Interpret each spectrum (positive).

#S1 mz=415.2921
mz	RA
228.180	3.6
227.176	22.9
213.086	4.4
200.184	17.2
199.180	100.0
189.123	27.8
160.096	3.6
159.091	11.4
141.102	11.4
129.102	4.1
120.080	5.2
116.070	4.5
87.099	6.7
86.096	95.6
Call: C20H39N4O5+; most likely C20H38N4O5 as [M+H]+. No structure assigned. Likely class: Polypeptides. RT = 244 s.
Fragment ions: 86.096 C5H12N+; 116.070 C5H10NO2+; 120.080 C8H10N+; 129.102 C6H13N2O+; 141.102 C7H13N2O+; 159.091 C10H11N2+; 189.123 C8H17N2O3+; 199.180 C11H23N2O+; 213.086 C9H13N2O4+

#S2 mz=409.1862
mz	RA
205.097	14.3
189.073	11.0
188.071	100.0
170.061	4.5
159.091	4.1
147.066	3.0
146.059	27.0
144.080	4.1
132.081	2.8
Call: Ion formula C22H25N4O4+; adduct and structure open. Likely class: Indoles and derivatives. RT = 152 s.
Possible structures for C11H12N2O2 [2M+H]+ (probability): Tryptophan, NC(Cc1c[nH]c2ccccc12)C(=O)O, p=0.30; not listed, p=0.70
Fragment ions: 144.080 C10H10N+; 146.059 C9H8NO+; 159.091 C10H11N2+; 188.071 C11H10NO2+; 205.097 C11H13N2O2+

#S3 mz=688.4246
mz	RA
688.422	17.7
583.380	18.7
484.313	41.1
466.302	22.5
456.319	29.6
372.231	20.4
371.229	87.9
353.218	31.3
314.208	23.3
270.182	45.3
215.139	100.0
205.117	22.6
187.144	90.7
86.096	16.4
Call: C31H58N7O10+; most likely C31H57N7O10 as [M+H]+. No structure assigned. RT = 242 s.
Fragment ions: 86.096 C5H12N+; 187.144 C9H19N2O2+; 205.117 C8H17N2O4+; 215.139 C10H19N2O3+; 353.218 C17H29N4O4+; 371.229 C17H31N4O5+; 456.319 C24H44N2O6+•; 583.380 C28H51N6O7+; 688.422 C31H58N7O10+ (precursor)

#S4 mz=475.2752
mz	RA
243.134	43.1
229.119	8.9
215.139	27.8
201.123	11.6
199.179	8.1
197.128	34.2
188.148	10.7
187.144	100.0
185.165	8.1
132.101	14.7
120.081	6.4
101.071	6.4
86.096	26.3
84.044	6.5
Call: C21H39N4O8+; most likely C21H38N4O8 as [M+H]+. No structure assigned. RT = 237 s.
Fragment ions: 84.044 C4H6NO+; 86.096 C5H12N+; 101.071 C4H9N2O+; 120.081 C8H10N+; 132.101 C6H14NO2+; 185.165 C10H21N2O+; 187.144 C9H19N2O2+; 197.128 C10H17N2O2+; 199.179 C11H23N2O+; 201.123 C9H17N2O3+; 215.139 C10H19N2O3+; 229.119 C10H17N2O4+; 243.134 C11H19N2O4+

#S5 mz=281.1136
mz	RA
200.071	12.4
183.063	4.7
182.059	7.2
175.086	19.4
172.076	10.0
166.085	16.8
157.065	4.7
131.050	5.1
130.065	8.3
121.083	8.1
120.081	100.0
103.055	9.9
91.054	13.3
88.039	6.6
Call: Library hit: Asp-Phe; C13H16N2O5; [M+H]+; NC(CC(=O)O)C(O)=NC(Cc1ccccc1)C(=O)O. A positional isomer or stereoisomer could give the same spectrum. Compound class: Organic acids and derivatives / Carboxylic acids and derivatives. RT = 160 s.
Fragment ions: 88.039 C3H6NO2+; 91.054 C7H7+ benzyl/tropylium; 103.055 C8H7+; 120.081 C8H10N+ phenylalanine immonium; 130.065 C9H8N+; 157.065 C11H9O+; 166.085 C9H12NO2+; 172.076 C11H10NO+; 175.086 C10H11N2O+; 200.071 C12H10NO2+ (loss of CH7NO3)

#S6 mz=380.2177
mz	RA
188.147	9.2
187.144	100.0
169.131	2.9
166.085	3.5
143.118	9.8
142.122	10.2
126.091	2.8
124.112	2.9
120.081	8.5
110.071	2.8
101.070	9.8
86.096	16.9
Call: C19H30N3O5+; most likely C19H29N3O5 as [M+H]+. No structure assigned. Likely class: Polypeptides. RT = 235 s.
Possible structures for C19H29N3O5 [M+H]+ (probability): Thr-Ile-Phe, CCC(C)C(NC(=O)C(N)C(C)O)C(=O)NC(Cc1ccccc1)C(=O)O, p=0.44; Thr-Leu-Phe, CC(C)CC(NC(=O)C(N)C(C)O)C(=O)NC(Cc1ccccc1)C(=O)O, p=0.07; not listed, p=0.49
Fragment ions: 86.096 C5H12N+; 101.070 C4H9N2O+; 120.081 C8H10N+; 142.122 C8H16NO+; 143.118 C7H15N2O+; 187.144 C9H19N2O2+

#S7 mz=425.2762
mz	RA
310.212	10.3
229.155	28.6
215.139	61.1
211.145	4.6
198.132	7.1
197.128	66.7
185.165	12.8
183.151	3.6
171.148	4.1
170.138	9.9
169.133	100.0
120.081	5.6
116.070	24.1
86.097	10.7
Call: C21H37N4O5+; most likely C21H36N4O5 as [M+H]+. No structure assigned. RT = 232 s.
Possible structures for C21H36N4O5 [M+H]+ (probability): CC(C)CC(NC(=O)C(NC(=O)C1CCCN1)C(C)C)C(=O)N1CCCC1C(=O)O (in silico), p=0.07; CCC(C)C(NC(=O)C(NC(=O)C1CCCN1)C(C)C)C(=O)N1CCCC1C(=O)O (in silico), p=0.05; not listed, p=0.88
Fragment ions: 86.097 C5H12N+; 116.070 C5H10NO2+; 120.081 C8H10N+; 169.133 C9H17N2O+; 171.148 C9H19N2O+; 185.165 C10H21N2O+; 197.128 C10H17N2O2+; 211.145 C11H19N2O2+; 215.139 C10H19N2O3+; 229.155 C11H21N2O3+; 310.212 C16H28N3O3+

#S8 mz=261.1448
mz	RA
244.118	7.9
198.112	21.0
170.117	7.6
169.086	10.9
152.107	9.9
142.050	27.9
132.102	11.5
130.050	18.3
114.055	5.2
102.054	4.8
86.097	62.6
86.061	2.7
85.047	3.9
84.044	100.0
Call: [M+H]+ of C11H20N2O5. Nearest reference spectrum gamma-Glutamylleucine, CC(C)CC(NC(=O)CCC(N)C(=O)O)C(=O)O; the fit is partial, so an isomer is as likely. Compound class: Organic acids and derivatives > Carboxylic acids and derivatives. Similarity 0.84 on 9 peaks. RT = 171 s.
Fragment ions: 84.044 C4H6NO+; 86.097 C5H12N+; 114.055 C5H8NO2+; 130.050 C5H8NO3+; 132.102 C6H14NO2+; 142.050 C6H8NO3+; 152.107 C9H14NO+; 170.117 C9H16NO2+ (loss of C2H5NO3); 198.112 C10H16NO3+ (loss of CH5NO2)

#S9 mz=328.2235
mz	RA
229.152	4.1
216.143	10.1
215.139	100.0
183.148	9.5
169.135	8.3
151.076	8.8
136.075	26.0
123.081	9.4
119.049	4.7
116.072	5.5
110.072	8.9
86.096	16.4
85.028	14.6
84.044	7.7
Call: C16H30N3O4+; most likely C16H29N3O4 as [M+H]+. No structure assigned. RT = 219 s.
Fragment ions: 84.044 C4H6NO+; 85.028 C4H5O2+; 86.096 C5H12N+; 110.072 C5H8N3+; 119.049 C8H7O+; 123.081 C8H11O+; 136.075 C8H10NO+; 215.139 C10H19N2O3+

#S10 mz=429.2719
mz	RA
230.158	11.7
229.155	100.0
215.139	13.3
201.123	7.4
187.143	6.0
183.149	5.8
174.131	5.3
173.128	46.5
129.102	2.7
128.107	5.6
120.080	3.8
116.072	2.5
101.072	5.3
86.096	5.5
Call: C20H37N4O6+; most likely C20H36N4O6 as [M+H]+. No structure assigned. RT = 224 s.
Possible structures for C20H36N4O6 [M+H]+ (probability): CCC(C)C(NC(=O)C1CCCN1C(=O)C(NC(=O)C(N)C(C)O)C(C)C)C(=O)O (in silico), p=0.07; CC(C)CC(NC(=O)C1CCCN1C(=O)C(NC(=O)C(N)C(C)O)C(C)C)C(=O)O (in silico), p=0.06; not listed, p=0.87
Fragment ions: 86.096 C5H12N+; 128.107 C7H14NO+; 173.128 C8H17N2O2+; 183.149 C10H19N2O+; 187.143 C9H19N2O2+; 201.123 C9H17N2O3+; 215.139 C10H19N2O3+; 229.155 C11H21N2O3+

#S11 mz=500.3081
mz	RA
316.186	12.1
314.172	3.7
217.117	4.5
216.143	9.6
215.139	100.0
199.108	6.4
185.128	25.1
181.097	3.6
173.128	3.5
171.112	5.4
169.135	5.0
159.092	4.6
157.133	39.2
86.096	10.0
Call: C23H42N5O7+; most likely C23H41N5O7 as [M+H]+. No structure assigned. Likely class: Polypeptides. RT = 221 s.
Possible structures for C23H41N5O7 [M+H]+ (probability): CCC(C)C(NC(=O)C(C)N)C(=O)NC(C(=O)N1CCCC1C(=O)NC(C(=O)O)C(C)C)C(C)O (in silico), p=0.05; CC(C)CC(NC(=O)C(C)N)C(=O)NC(C(=O)N1CCCC1C(=O)NC(C(=O)O)C(C)C)C(C)O (in silico), p=0.05; CCC(C)C(N)C(=O)NC(C)C(=O)NC(C(=O)N1CCCC1C(=O)NC(C(=O)O)C(C)C)C(C)O (in silico), p=0.04; not listed, p=0.86
Fragment ions: 86.096 C5H12N+; 157.133 C8H17N2O+; 159.092 C10H11N2+; 171.112 C8H15N2O2+; 185.128 C9H17N2O2+; 199.108 C9H15N2O3+; 215.139 C10H19N2O3+; 217.117 C9H17N2O4+; 316.186 C14H26N3O5+

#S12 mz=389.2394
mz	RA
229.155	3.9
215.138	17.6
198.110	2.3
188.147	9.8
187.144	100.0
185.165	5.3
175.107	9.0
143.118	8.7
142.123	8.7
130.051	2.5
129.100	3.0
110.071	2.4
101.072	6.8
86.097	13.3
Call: C17H33N4O6+; most likely C17H32N4O6 as [M+H]+. No structure assigned. RT = 201 s.
Fragment ions: 86.097 C5H12N+; 142.123 C8H16NO+; 143.118 C7H15N2O+; 175.107 C7H15N2O3+; 185.165 C10H21N2O+; 187.144 C9H19N2O2+; 215.138 C10H19N2O3+

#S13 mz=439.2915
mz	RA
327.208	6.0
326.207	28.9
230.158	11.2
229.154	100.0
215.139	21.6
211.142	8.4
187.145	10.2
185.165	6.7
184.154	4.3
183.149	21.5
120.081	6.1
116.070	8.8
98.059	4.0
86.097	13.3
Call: C22H39N4O5+; most likely C22H38N4O5 as [M+H]+. No structure assigned. Likely class: Polypeptides. RT = 239 s.
Possible structures for C22H38N4O5 [M+H]+ (probability): CC(C)CC(N)C(=O)N1CCCC1C(=O)N1CCCC1C(=O)NC(CC(C)C)C(=O)O, p=0.13; CCC(C)C(N)C(=O)N1CCCC1C(=O)N1CCCC1C(=O)NC(CC(C)C)C(=O)O (in silico), p=0.06; CCC(C)C(N)C(=O)N1CCCC1C(=O)N1CCCC1C(=O)NC(C(=O)O)C(C)CC (in silico), p=0.05; CCC(C)C(NC(=O)C1CCCN1C(=O)C1CCCN1C(=O)C(N)CC(C)C)C(=O)O (in silico), p=0.04; not listed, p=0.72
Fragment ions: 86.097 C5H12N+; 98.059 C5H8NO+; 116.070 C5H10NO2+; 120.081 C8H10N+; 183.149 C10H19N2O+; 185.165 C10H21N2O+; 187.145 C9H19N2O2+; 215.139 C10H19N2O3+; 229.154 C11H21N2O3+; 326.207 C16H28N3O4+

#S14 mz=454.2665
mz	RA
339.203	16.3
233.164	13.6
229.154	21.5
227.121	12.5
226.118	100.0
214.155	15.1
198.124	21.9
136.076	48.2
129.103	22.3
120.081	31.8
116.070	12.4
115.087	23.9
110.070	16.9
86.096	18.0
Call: C21H36N5O6+; most likely C21H35N5O6 as [M+H]+. No structure assigned. Likely class: Polypeptides. RT = 218 s.
Possible structures for C21H35N5O6 [M+H]+ (probability): CC(C)CC(NC(=O)C(CCC(N)=O)NC(=O)C1CCCN1)C(=O)N1CCCC1C(=O)O (in silico), p=0.05; CCC(C)C(NC(=O)C(CCC(N)=O)NC(=O)C1CCCN1)C(=O)N1CCCC1C(=O)O (in silico), p=0.05; not listed, p=0.90
Fragment ions: 86.096 C5H12N+; 110.070 C5H8N3+; 115.087 C5H11N2O+; 116.070 C5H10NO2+; 120.081 C8H10N+; 129.103 C6H13N2O+; 136.076 C8H10NO+; 198.124 C9H16N3O2+; 214.155 C10H20N3O2+; 226.118 C10H16N3O3+; 229.154 C11H21N2O3+; 233.164 C14H21N2O+

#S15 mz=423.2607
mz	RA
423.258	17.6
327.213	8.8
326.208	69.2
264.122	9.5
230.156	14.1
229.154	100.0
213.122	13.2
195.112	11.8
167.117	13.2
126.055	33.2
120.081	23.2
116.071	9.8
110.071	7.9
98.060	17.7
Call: C21H35N4O5+; most likely C21H34N4O5 as [M+H]+. No structure assigned. Likely class: Polypeptides. RT = 217 s.
Possible structures for C21H34N4O5 [M+H]+ (probability): CCC(C)C(NC(=O)C1CCCN1C(=O)C1CCCN1C(=O)C1CCCN1)C(=O)O (in silico), p=0.14; CC(C)CC(NC(=O)C1CCCN1C(=O)C1CCCN1C(=O)C1CCCN1)C(=O)O (in silico), p=0.07; not listed, p=0.79
Fragment ions: 98.060 C5H8NO+; 110.071 C5H8N3+; 116.071 C5H10NO2+; 120.081 C8H10N+; 126.055 C6H8NO2+; 167.117 C9H15N2O+; 195.112 C10H15N2O2+; 213.122 C10H17N2O3+; 229.154 C11H21N2O3+; 264.122 C14H18NO4+; 326.208 C16H28N3O4+ (loss of C5H7NO); 423.258 C21H35N4O5+ (precursor)

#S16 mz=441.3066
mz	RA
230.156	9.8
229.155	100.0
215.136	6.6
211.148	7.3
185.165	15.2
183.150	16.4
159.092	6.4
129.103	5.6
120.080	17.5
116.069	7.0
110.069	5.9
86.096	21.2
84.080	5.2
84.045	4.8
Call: C22H41N4O5+; most likely C22H40N4O5 as [M+H]+. No structure assigned. RT = 247 s.
Fragment ions: 84.045 C4H6NO+; 84.080 C5H10N+; 86.096 C5H12N+; 120.080 C8H10N+; 159.092 C10H11N2+; 183.150 C10H19N2O+; 185.165 C10H21N2O+; 211.148 C16H19+; 229.155 C11H21N2O3+

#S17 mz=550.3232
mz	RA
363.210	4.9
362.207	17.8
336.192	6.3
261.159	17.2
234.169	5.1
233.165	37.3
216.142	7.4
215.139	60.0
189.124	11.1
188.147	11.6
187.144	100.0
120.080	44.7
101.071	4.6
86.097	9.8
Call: C27H44N5O7+; most likely C27H43N5O7 as [M+H]+. No structure assigned. Likely class: Polypeptides. RT = 248 s.
Fragment ions: 86.097 C5H12N+; 101.071 C4H9N2O+; 120.080 C8H10N+; 187.144 C9H19N2O2+; 189.124 C8H17N2O3+; 215.139 C10H19N2O3+; 233.165 C14H21N2O+; 261.159 C15H21N2O2+; 362.207 C19H28N3O4+

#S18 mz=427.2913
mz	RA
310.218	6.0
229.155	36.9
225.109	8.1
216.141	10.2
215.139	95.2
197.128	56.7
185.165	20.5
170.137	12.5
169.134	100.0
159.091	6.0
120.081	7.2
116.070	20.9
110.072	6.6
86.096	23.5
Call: C21H39N4O5+; most likely C21H38N4O5 as [M+H]+. No structure assigned. Likely class: Polypeptides. RT = 234 s.
Possible structures for C21H38N4O5 [M+H]+ (probability): CC(C)CC(NC(=O)C(N)C(C)C)C(=O)N1CCCC1C(=O)NC(C(=O)O)C(C)C, p=0.06; CCC(C)C(NC(=O)C(N)C(C)C)C(=O)N1CCCC1C(=O)NC(C(=O)O)C(C)C (in silico), p=0.05; CC(C)CC(N)C(=O)NC(C(=O)N1CCCC1C(=O)NC(C(=O)O)C(C)C)C(C)C (in silico), p=0.03; not listed, p=0.86
Fragment ions: 86.096 C5H12N+; 116.070 C5H10NO2+; 120.081 C8H10N+; 159.091 C10H11N2+; 169.134 C9H17N2O+; 185.165 C10H21N2O+; 197.128 C10H17N2O2+; 215.139 C10H19N2O3+; 229.155 C11H21N2O3+

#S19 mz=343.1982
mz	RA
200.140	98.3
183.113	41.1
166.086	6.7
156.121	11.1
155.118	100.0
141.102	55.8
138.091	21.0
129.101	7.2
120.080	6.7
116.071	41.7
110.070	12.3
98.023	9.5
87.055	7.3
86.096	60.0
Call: C15H27N4O5+; most likely C15H26N4O5 as [M+H]+. No structure assigned. Likely class: Carboxylic acids and derivatives. RT = 203 s.
Possible structures for C15H26N4O5 [M+H]+ (probability): Asn-Ile-Pro, CCC(C)C(NC(=O)C(N)CC(N)=O)C(=O)N1CCCC1C(=O)O, p=0.15; Asn-Leu-Pro, CC(C)CC(NC(=O)C(N)CC(N)=O)C(=O)N1CCCC1C(=O)O, p=0.03; not listed, p=0.82
Fragment ions: 86.096 C5H12N+; 87.055 C3H7N2O+; 98.023 C4H4NO2+; 110.070 C5H8N3+; 116.071 C5H10NO2+; 120.080 C8H10N+; 129.101 C6H13N2O+; 138.091 C8H12NO+; 141.102 C7H13N2O+; 155.118 C8H15N2O+; 166.086 C9H12NO2+; 183.113 C9H15N2O2+; 200.140 C9H18N3O2+

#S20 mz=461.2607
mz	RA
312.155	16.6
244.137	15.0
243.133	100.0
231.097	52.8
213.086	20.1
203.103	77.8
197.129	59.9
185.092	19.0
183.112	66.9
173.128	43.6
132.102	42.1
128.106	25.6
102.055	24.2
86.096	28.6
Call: C20H37N4O8+; most likely C20H36N4O8 as [M+H]+. No structure assigned. RT = 212 s.
Possible structures for C20H36N4O8 [M+H]+ (probability): CC(C)CC(NC(=O)C(CCC(=O)O)NC(=O)C(NC(=O)C(N)C(C)C)C(C)O)C(=O)O (in silico), p=0.09; CCC(C)C(NC(=O)C(CCC(=O)O)NC(=O)C(NC(=O)C(N)C(C)C)C(C)O)C(=O)O (in silico), p=0.06; not listed, p=0.85
Fragment ions: 86.096 C5H12N+; 102.055 C4H8NO2+; 128.106 C7H14NO+; 132.102 C6H14NO2+; 173.128 C8H17N2O2+; 183.112 C9H15N2O2+; 185.092 C8H13N2O3+; 197.129 C10H17N2O2+; 203.103 C8H15N2O4+; 213.086 C9H13N2O4+; 231.097 C9H15N2O5+; 243.133 C11H19N2O4+; 312.155 C14H22N3O5+

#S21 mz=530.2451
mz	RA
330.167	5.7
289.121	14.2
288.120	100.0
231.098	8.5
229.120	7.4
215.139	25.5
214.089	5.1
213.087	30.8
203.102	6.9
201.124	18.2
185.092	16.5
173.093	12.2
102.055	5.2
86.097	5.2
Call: C22H36N5O10+; most likely C22H35N5O10 as [M+H]+. No structure assigned. Likely class: Polypeptides. RT = 195 s.
Possible structures for C22H35N5O10 [M+H]+ (probability): CCC(C)C(NC(=O)C(N)CCC(=O)O)C(=O)N1CCCC1C(=O)NC(CC(=O)O)C(=O)NCC(=O)O (in silico), p=0.09; CC(C)CC(NC(=O)C(N)CCC(=O)O)C(=O)N1CCCC1C(=O)NC(CC(=O)O)C(=O)NCC(=O)O (in silico), p=0.06; not listed, p=0.85
Fragment ions: 102.055 C4H8NO2+; 173.093 C7H13N2O3+; 185.092 C8H13N2O3+; 201.124 C9H17N2O3+; 203.102 C8H15N2O4+; 213.087 C9H13N2O4+; 215.139 C10H19N2O3+; 231.098 C9H15N2O5+

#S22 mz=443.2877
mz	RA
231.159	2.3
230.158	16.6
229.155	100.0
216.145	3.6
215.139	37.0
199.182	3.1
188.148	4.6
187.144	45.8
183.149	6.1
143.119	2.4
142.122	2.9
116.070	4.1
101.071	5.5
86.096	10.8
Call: C21H39N4O6+; most likely C21H38N4O6 as [M+H]+. No structure assigned. RT = 240 s.
Fragment ions: 86.096 C5H12N+; 101.071 C4H9N2O+; 116.070 C5H10NO2+; 183.149 C10H19N2O+; 187.144 C9H19N2O2+; 215.139 C10H19N2O3+; 229.155 C11H21N2O3+

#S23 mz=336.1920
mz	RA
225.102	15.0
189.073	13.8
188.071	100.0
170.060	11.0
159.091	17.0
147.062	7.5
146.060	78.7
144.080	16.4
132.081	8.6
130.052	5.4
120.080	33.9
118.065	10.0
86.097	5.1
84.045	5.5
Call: C17H26N3O4+; most likely C17H25N3O4 as [M+H]+. No structure assigned. RT = 216 s.
Fragment ions: 84.045 C4H6NO+; 118.065 C8H8N+; 120.080 C8H10N+; 132.081 C9H10N+; 144.080 C10H10N+; 146.060 C9H8NO+; 159.091 C10H11N2+; 170.060 C11H8NO+; 188.071 C11H10NO2+; 225.102 C14H13N2O+

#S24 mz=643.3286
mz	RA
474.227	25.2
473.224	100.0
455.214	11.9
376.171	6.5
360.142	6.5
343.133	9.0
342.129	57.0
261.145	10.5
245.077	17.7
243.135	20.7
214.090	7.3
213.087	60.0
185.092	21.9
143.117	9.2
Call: C28H47N6O11+; most likely C28H46N6O11 as [M+H]+. No structure assigned. Likely class: Polypeptides. RT = 238 s.
Fragment ions: 143.117 C7H15N2O+; 185.092 C8H13N2O3+; 213.087 C9H13N2O4+; 243.135 C12H15N6+; 342.129 C14H20N3O7+; 376.171 C15H26N3O8+; 455.214 C20H31N4O8+; 473.224 C20H33N4O9+

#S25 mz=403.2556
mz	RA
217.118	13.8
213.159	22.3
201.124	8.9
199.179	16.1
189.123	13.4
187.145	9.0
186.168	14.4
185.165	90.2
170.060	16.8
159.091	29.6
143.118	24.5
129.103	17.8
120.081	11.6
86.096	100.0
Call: C18H35N4O6+; most likely C18H34N4O6 as [M+H]+. No structure assigned. RT = 221 s.
Fragment ions: 86.096 C5H12N+; 120.081 C8H10N+; 129.103 C6H13N2O+; 143.118 C7H15N2O+; 159.091 C10H11N2+; 170.060 C11H8NO+; 185.165 C10H21N2O+; 189.123 C8H17N2O3+; 201.124 C9H17N2O3+; 213.159 C11H21N2O2+; 217.118 C9H17N2O4+

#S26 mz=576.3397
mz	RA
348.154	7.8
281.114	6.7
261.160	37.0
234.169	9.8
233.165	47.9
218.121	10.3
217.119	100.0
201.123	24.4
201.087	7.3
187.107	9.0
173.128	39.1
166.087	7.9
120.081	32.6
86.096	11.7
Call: C29H46N5O7+; most likely C29H45N5O7 as [M+H]+. No structure assigned. Likely class: Polypeptides. RT = 247 s.
Possible structures for C29H45N5O7 [M+H]+ (probability): CCC(C)C(NC(=O)C(N)Cc1ccccc1)C(=O)NC(C(=O)N1CCCC1C(=O)NC(C(=O)O)C(C)O)C(C)C (in silico), p=0.09; CC(C)CC(NC(=O)C(N)Cc1ccccc1)C(=O)NC(C(=O)N1CCCC1C(=O)NC(C(=O)O)C(C)O)C(C)C (in silico), p=0.03; not listed, p=0.88
Fragment ions: 86.096 C5H12N+; 120.081 C8H10N+; 166.087 C9H12NO2+; 173.128 C8H17N2O2+; 187.107 C8H15N2O3+; 201.087 C8H13N2O4+; 201.123 C9H17N2O3+; 217.119 C9H17N2O4+; 233.165 C14H21N2O+; 261.160 C15H21N2O2+; 281.114 C13H17N2O5+; 348.154 C17H22N3O5+

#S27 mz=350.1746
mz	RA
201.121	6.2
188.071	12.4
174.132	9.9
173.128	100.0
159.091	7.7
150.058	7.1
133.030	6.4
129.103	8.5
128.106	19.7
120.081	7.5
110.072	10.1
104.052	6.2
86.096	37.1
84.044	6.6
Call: C14H28N3O5S+; most likely C14H27N3O5S as [M+H]+. No structure assigned. Likely class: Carboxylic acids and derivatives. RT = 208 s.
Possible structures for C14H27N3O5S [M+H]+ (probability): Ser-Ile-Met, CCC(C)C(NC(=O)C(N)CO)C(=O)NC(CCSC)C(=O)O, p=0.11; Ser-Leu-Met, CSCCC(NC(=O)C(CC(C)C)NC(=O)C(N)CO)C(=O)O, p=0.06; not listed, p=0.83
Fragment ions: 84.044 C4H6NO+; 86.096 C5H12N+; 104.052 C4H10NS+; 110.072 C5H8N3+; 120.081 C8H10N+; 128.106 C7H14NO+; 129.103 C6H13N2O+; 150.058 C5H12NO2S+; 159.091 C10H11N2+; 173.128 C8H17N2O2+; 188.071 C11H10NO2+

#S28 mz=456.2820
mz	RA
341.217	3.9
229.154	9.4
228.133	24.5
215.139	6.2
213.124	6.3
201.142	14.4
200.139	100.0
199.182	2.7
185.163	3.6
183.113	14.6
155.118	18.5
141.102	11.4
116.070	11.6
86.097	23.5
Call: C21H38N5O6+; most likely C21H37N5O6 as [M+H]+. No structure assigned. RT = 235 s.
Possible structures for C21H37N5O6 [M+H]+ (probability): CC(C)CC(NC(=O)C(N)CC(N)=O)C(=O)NC(CC(C)C)C(=O)N1CCCC1C(=O)O (in silico), p=0.05; CCC(C)C(NC(=O)C(N)CC(N)=O)C(=O)NC(CC(C)C)C(=O)N1CCCC1C(=O)O (in silico), p=0.04; CCC(C)C(NC(=O)C(CC(C)C)NC(=O)C(N)CC(N)=O)C(=O)N1CCCC1C(=O)O (in silico), p=0.03; not listed, p=0.88
Fragment ions: 86.097 C5H12N+; 116.070 C5H10NO2+; 141.102 C7H13N2O+; 155.118 C8H15N2O+; 183.113 C9H15N2O2+; 200.139 C9H18N3O2+; 213.124 C10H17N2O3+; 215.139 C10H19N2O3+; 228.133 C10H18N3O3+; 229.154 C11H21N2O3+

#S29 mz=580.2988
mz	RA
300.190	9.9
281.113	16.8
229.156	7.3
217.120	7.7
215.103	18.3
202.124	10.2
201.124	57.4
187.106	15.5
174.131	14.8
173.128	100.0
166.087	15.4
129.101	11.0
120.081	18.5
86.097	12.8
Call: C27H42N5O9+; most likely C27H41N5O9 as [M+H]+. No structure assigned. Likely class: Carboxylic acids and derivatives. RT = 248 s.
Possible structures for C27H41N5O9 [M+H]+ (probability): CC(C)CC(NC(=O)C(N)CO)C(=O)NC(C(=O)NC(CC(=O)O)C(=O)NC(Cc1ccccc1)C(=O)O)C(C)C (in silico), p=0.07; CCC(C)C(NC(=O)C(N)CO)C(=O)NC(C(=O)NC(CC(=O)O)C(=O)NC(Cc1ccccc1)C(=O)O)C(C)C (in silico), p=0.04; not listed, p=0.89
Fragment ions: 86.097 C5H12N+; 120.081 C8H10N+; 166.087 C9H12NO2+; 173.128 C8H17N2O2+; 201.124 C9H17N2O3+; 281.113 C13H17N2O5+; 300.190 C14H26N3O4+

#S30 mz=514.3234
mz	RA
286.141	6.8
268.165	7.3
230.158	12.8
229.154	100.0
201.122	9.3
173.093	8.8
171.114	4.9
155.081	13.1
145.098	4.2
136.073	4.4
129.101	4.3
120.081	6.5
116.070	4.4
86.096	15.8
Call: C24H44N5O7+; most likely C24H43N5O7 as [M+H]+. No structure assigned. RT = 244 s.
Fragment ions: 86.096 C5H12N+; 116.070 C5H10NO2+; 120.081 C8H10N+; 155.081 C7H11N2O2+; 201.122 C9H17N2O3+; 229.154 C11H21N2O3+; 268.165 C13H22N3O3+

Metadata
Organism or sample type: Kyphosus
Instrument: maXis
Study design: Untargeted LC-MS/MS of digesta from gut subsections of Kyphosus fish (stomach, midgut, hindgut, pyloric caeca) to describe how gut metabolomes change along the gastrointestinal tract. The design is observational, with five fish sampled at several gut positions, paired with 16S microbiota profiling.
Gut section: midgut 1
Material: gut digesta
Extract: 50% MeOH/H2O
Method: polar C18, ESI positive, DDA, maXis HD
Title: Fishgut Samples from Kona June 2019
Accession: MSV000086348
